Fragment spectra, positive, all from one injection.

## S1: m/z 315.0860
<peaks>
mz 57.034 intensity 8 C3H5O+
mz 85.029 intensity 21 C4H5O2+
mz 123.044 intensity 4 C7H7O2+
mz 125.024 intensity 5 C6H5O3+
mz 153.018 intensity 14 C7H5O4+
mz 171.029 intensity 4
mz 195.029 intensity 100 C9H7O5+
mz 315.086 intensity 4 C17H15O6+ (precursor)
</peaks>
Ion C17H15O6+, likely [M+H]+ of C17H14O6; structure open. Confidence 0.95. Collision energy 27.5.

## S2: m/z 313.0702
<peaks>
mz 68.998 intensity 3 C3HO2+
mz 91.055 intensity 3 C7H7+
mz 103.054 intensity 4 C8H7+
mz 107.050 intensity 4 C7H7O+
mz 123.044 intensity 9 C7H7O2+
mz 131.049 intensity 2 C9H7O+
mz 135.044 intensity 6 C8H7O2+
mz 137.023 intensity 2 C7H5O3+
mz 147.044 intensity 7 C9H7O2+
mz 163.039 intensity 3 C9H7O3+
mz 175.040 intensity 5 C10H7O3+
mz 176.047 intensity 3 C10H8O3+•
mz 181.065 intensity 3 C13H9O+
mz 194.022 intensity 2 C9H6O5+•
mz 197.060 intensity 4 C13H9O2+
mz 199.075 intensity 5 C13H11O2+
mz 203.034 intensity 5 C11H7O4+
mz 211.075 intensity 2 C14H11O2+
mz 215.071 intensity 3 C13H11O3+
mz 221.061 intensity 3 C15H9O2+
mz 227.070 intensity 3 C14H11O3+
mz 239.070 intensity 4 C15H11O3+
mz 245.080 intensity 4
mz 267.066 intensity 2 C16H11O4+
mz 271.060 intensity 3 C15H11O5+
mz 285.076 intensity 2 C16H13O5+
mz 295.060 intensity 2 C17H11O5+
mz 313.071 intensity 100 C17H13O6+ (precursor)
</peaks>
Ion C17H13O6+, likely [M+H]+ of C17H12O6; structure open. Confidence 0.84. Collision energy 27.5.

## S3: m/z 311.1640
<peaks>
mz 79.055 intensity 4 C6H7+
mz 81.071 intensity 3
mz 91.055 intensity 6 C7H7+
mz 93.070 intensity 4 C7H9+
mz 103.055 intensity 18 C8H7+
mz 105.070 intensity 5 C8H9+
mz 107.049 intensity 100 C7H7O+
mz 117.070 intensity 10 C9H9+
mz 121.065 intensity 9 C8H9O+
mz 122.036 intensity 4
mz 131.049 intensity 32 C9H7O+
mz 131.086 intensity 4
mz 133.065 intensity 22 C9H9O+
mz 137.060 intensity 54 C8H9O2+
mz 145.065 intensity 19 C10H9O+
mz 147.080 intensity 9 C10H11O+
mz 157.065 intensity 3
mz 159.080 intensity 5 C11H11O+
mz 163.075 intensity 61 C10H11O2+
mz 173.096 intensity 3
mz 177.091 intensity 29 C11H13O2+
mz 187.112 intensity 18 C13H15O+
mz 191.107 intensity 4 C12H15O2+
mz 217.122 intensity 11 C14H17O2+
mz 279.138 intensity 3
mz 294.207 intensity 4
mz 311.164 intensity 27 C20H23O3+ (precursor)
</peaks>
Composition C20H23O3+; not identified further. Confidence 1.00. Collision energy 27.5.

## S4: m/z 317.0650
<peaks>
mz 123.044 intensity 4
mz 139.039 intensity 100 C7H7O3+
mz 151.039 intensity 12 C8H7O3+
mz 179.034 intensity 14 C9H7O4+
mz 299.055 intensity 9 C16H11O6+
mz 317.066 intensity 23 C16H13O7+ (precursor)
</peaks>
Composition C16H13O7+; not identified further. Confidence 0.99. Collision energy 27.5.

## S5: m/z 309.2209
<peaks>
mz 55.055 intensity 17 C4H7+
mz 67.055 intensity 29 C5H7+
mz 69.071 intensity 19 C5H9+
mz 79.055 intensity 28 C6H7+
mz 81.071 intensity 35 C6H9+
mz 91.055 intensity 39 C7H7+
mz 93.070 intensity 60 C7H9+
mz 95.050 intensity 47 C6H7O+
mz 95.086 intensity 37 C7H11+
mz 97.065 intensity 16 C6H9O+
mz 105.070 intensity 77 C8H9+
mz 107.086 intensity 40 C8H11+
mz 109.102 intensity 22 C8H13+
mz 117.070 intensity 16 C9H9+
mz 119.086 intensity 59 C9H11+
mz 121.101 intensity 85 C9H13+
mz 131.086 intensity 37 C10H11+
mz 133.101 intensity 41 C10H13+
mz 142.078 intensity 19 C11H10+•
mz 143.085 intensity 31 C11H11+
mz 145.101 intensity 45 C11H13+
mz 157.101 intensity 39 C12H13+
mz 159.117 intensity 33 C12H15+
mz 169.101 intensity 20 C13H13+
mz 171.117 intensity 25 C13H15+
mz 183.117 intensity 20 C14H15+
mz 187.148 intensity 16 C14H19+
mz 309.221 intensity 100 C22H29O+ (precursor)
</peaks>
Composition C22H29O+; not identified further. Confidence 0.97. Collision energy 27.5.
Possible structures (probability): CC(C=CC=C(C)C=CC1C(C)=CC(O)CC1(C)C)=CC=CC=O as [M+H-H2O]+ (19%) | CC(C=CC=C(C)C=CC=CC1=C(C)C=CCC1(C)C)=CC=O as [M+H]+ (11%) | 2,6,11,15-tetramethyloctadeca-2,4,6,8,10,12,14,16-octaenal, CC=CC(C)=CC=CC(C)=CC=CC=C(C)C=CC=C(C)C=O as [M+H]+ (4%) | not listed (66%)

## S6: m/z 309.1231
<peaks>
mz 53.039 intensity 4 C4H5+
mz 95.050 intensity 9 C6H7O+
mz 105.034 intensity 100 C7H5O+ benzoyl
mz 130.065 intensity 14 C9H8N+ indolylmethyl (quinolinium)
mz 132.081 intensity 8 C9H10N+ (*Cc1c[nH]c2ccccc12)
mz 159.092 intensity 28 C10H11N2+ tryptophan immonium
mz 188.071 intensity 5 C11H10NO2+ (*C(Cc1c[nH]c2ccccc12)C(=O)O)
mz 263.118 intensity 26 C17H15N2O+
</peaks>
Neutral formula C18H16N2O3 ([M+H]+); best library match N-Benzoyl-L-Tryptophan, SMILES C(Cc1c[nH]c2ccccc12)(NC(=O)c1ccccc1)C(=O)O. Collision energy 27.5.

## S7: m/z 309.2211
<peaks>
mz 67.055 intensity 28 C5H7+
mz 69.071 intensity 17 C5H9+
mz 79.055 intensity 25 C6H7+
mz 81.070 intensity 40 C6H9+
mz 91.055 intensity 41 C7H7+
mz 93.070 intensity 69 C7H9+
mz 95.050 intensity 49 C6H7O+
mz 95.086 intensity 38 C7H11+
mz 97.065 intensity 19 C6H9O+
mz 105.070 intensity 79 C8H9+
mz 107.086 intensity 26 C8H11+
mz 109.065 intensity 14 C7H9O+
mz 109.101 intensity 17 C8H13+
mz 119.086 intensity 53 C9H11+
mz 121.101 intensity 100 C9H13+
mz 129.070 intensity 14 C10H9+
mz 131.086 intensity 36 C10H11+
mz 133.101 intensity 38 C10H13+
mz 143.086 intensity 27 C11H11+
mz 145.101 intensity 42 C11H13+
mz 147.117 intensity 13 C11H15+
mz 157.101 intensity 24 C12H13+
mz 159.117 intensity 35 C12H15+
mz 169.101 intensity 14 C13H13+
mz 171.117 intensity 14 C13H15+
mz 173.132 intensity 14 C13H17+
mz 187.148 intensity 15 C14H19+
mz 309.221 intensity 73 C22H29O+ (precursor)
</peaks>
Composition C22H29O+; not identified further. Confidence 0.97. Collision energy 27.5.

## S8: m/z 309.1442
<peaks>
mz 84.045 intensity 25 C4H6NO+
mz 103.055 intensity 5 C8H7+
mz 120.081 intensity 100 C8H10N+
mz 121.065 intensity 9 C8H9O+
mz 180.102 intensity 38 C10H14NO2+
mz 186.091 intensity 6 C12H12NO+
mz 292.118 intensity 5 C15H18NO5+
</peaks>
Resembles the [M+H]+ spectrum of Glutamylphenylalanine (NC(CCC(=O)NC(Cc1ccccc1)C(=O)O)C(=O)O, m/z 295.1288); the precursor differs by +CH2. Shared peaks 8, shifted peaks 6. Formula C15H20N2O5, [M+H]+. Likely change: one more CH2 (methylated form or homolog). The scaffold is a hypothesis. Collision energy 27.5.

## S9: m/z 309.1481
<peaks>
mz 147.044 intensity 14 C9H7O2+
mz 179.085 intensity 4
mz 203.085 intensity 4
mz 207.080 intensity 9 C15H11O+
mz 208.087 intensity 3
mz 219.080 intensity 3
mz 220.089 intensity 3
mz 221.060 intensity 5 C15H9O2+
mz 221.096 intensity 10 C16H13O+
mz 231.081 intensity 3
mz 231.117 intensity 6 C18H15+
mz 234.067 intensity 5
mz 235.075 intensity 17 C16H11O2+
mz 236.082 intensity 6
mz 248.082 intensity 5
mz 249.091 intensity 21 C17H13O2+
mz 249.127 intensity 19 C18H17O+
mz 253.086 intensity 4
mz 259.112 intensity 7 C19H15O+
mz 263.106 intensity 4
mz 267.101 intensity 13 C17H15O3+
mz 277.089 intensity 4
mz 277.122 intensity 100 C19H17O2+
mz 278.125 intensity 5
mz 281.117 intensity 5 C18H17O3+
mz 291.137 intensity 14 C20H19O2+
mz 309.148 intensity 39 C20H21O3+ (precursor)
</peaks>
Composition C20H21O3+; not identified further. Confidence 0.99. Collision energy 27.5.

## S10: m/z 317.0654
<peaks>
mz 65.039 intensity 1
mz 92.026 intensity 4 C6H4O+•
mz 93.034 intensity 3 C6H5O+
mz 121.029 intensity 2 C7H5O2+
mz 126.031 intensity 1
mz 139.039 intensity 1 C7H7O3+
mz 151.039 intensity 1 C8H7O3+
mz 153.018 intensity 17 C7H5O4+
mz 165.019 intensity 1 C8H5O4+
mz 200.047 intensity 1
mz 201.055 intensity 2 C12H9O3+
mz 203.033 intensity 2 C11H7O4+
mz 217.049 intensity 4 C12H9O4+
mz 218.058 intensity 1
mz 219.028 intensity 1
mz 228.042 intensity 4 C13H8O4+•
mz 229.049 intensity 8 C13H9O4+
mz 231.028 intensity 1 C12H7O5+
mz 245.044 intensity 5 C13H9O5+
mz 246.052 intensity 3 C13H10O5+•
mz 257.044 intensity 5 C14H9O5+
mz 273.039 intensity 4 C14H9O6+
mz 274.047 intensity 7 C14H10O6+•
mz 284.032 intensity 1
mz 285.039 intensity 8 C15H9O6+
mz 302.042 intensity 22 C15H10O7+•
mz 317.065 intensity 100 C16H13O7+ (precursor)
</peaks>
Composition C16H13O7+; not identified further. Likely class: Flavonoids. Confidence 1.00. Collision energy 27.5.

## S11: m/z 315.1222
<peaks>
mz 68.998 intensity 12 C3HO2+
mz 70.966 intensity 3
mz 83.050 intensity 4
mz 91.055 intensity 8 C7H7+
mz 103.055 intensity 27 C8H7+
mz 105.070 intensity 11 C8H9+
mz 109.065 intensity 3
mz 117.070 intensity 6 C9H9+
mz 123.044 intensity 4
mz 125.060 intensity 9 C7H9O2+
mz 131.049 intensity 75 C9H7O+
mz 141.018 intensity 4 C6H5O4+
mz 141.054 intensity 3
mz 145.065 intensity 5 C10H9O+
mz 151.039 intensity 4
mz 155.049 intensity 7 C11H7O+
mz 165.055 intensity 6 C9H9O3+
mz 167.070 intensity 8 C9H11O3+
mz 173.060 intensity 100 C11H9O2+
mz 185.060 intensity 4 C12H9O2+
mz 211.060 intensity 15 C10H11O5+
mz 227.070 intensity 12 C14H11O3+
mz 245.081 intensity 17 C14H13O4+
mz 297.112 intensity 11 C18H17O4+
mz 315.123 intensity 5 C18H19O5+ (precursor)
</peaks>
Ion C18H19O5+, likely [M+H]+ of C18H18O5; structure open. Confidence 0.97. Collision energy 27.5.
Possible structures for C18H18O5 [M+H]+ (probability): CC(=O)C1(O)C(=O)C(=C(O)C=Cc2ccccc2)C(=O)C1(C)C (14%) | CC1(C)C(=O)C(=C(O)C=Cc2ccccc2)C(=O)C(C)(O)C1=O (in silico) (5%) | not listed (81%)

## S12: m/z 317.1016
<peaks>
mz 55.055 intensity 7 C4H7+
mz 65.039 intensity 4 C5H5+
mz 69.071 intensity 5 C5H9+
mz 70.066 intensity 5
mz 81.070 intensity 3
mz 83.050 intensity 9 C5H7O+
mz 88.076 intensity 6
mz 91.055 intensity 19 C7H7+
mz 102.092 intensity 5
mz 107.049 intensity 11 C7H7O+
mz 109.102 intensity 5
mz 111.044 intensity 88 C6H7O2+
mz 119.049 intensity 31 C8H7O+
mz 135.044 intensity 25 C8H7O2+
mz 147.044 intensity 100 C9H7O2+
mz 153.055 intensity 22 C8H9O3+
mz 163.039 intensity 27 C9H7O3+
mz 173.060 intensity 36 C11H9O2+
mz 175.076 intensity 5 C11H11O2+
mz 187.076 intensity 4
mz 195.065 intensity 15 C10H11O4+
mz 201.091 intensity 13 C13H13O2+
mz 233.080 intensity 6 C13H13O4+
mz 256.263 intensity 15
mz 257.081 intensity 17 C15H13O4+
mz 257.154 intensity 17
mz 285.148 intensity 5
</peaks>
Ion C17H17O6+, likely [M+H]+ of C17H16O6; structure open. Confidence 0.83. Collision energy 27.5.
Possible structures for C17H16O6 [M+H]+ (probability): CC(=O)OCc1ccc(COC(=O)C=Cc2ccc(O)cc2)o1 (in silico) (10%) | not listed (90%)

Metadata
Study organism: Morella rubra
Instrument: Q Exactive
Title: Reference metabolome of Morella rubra, several tissues, redundant spectra removed
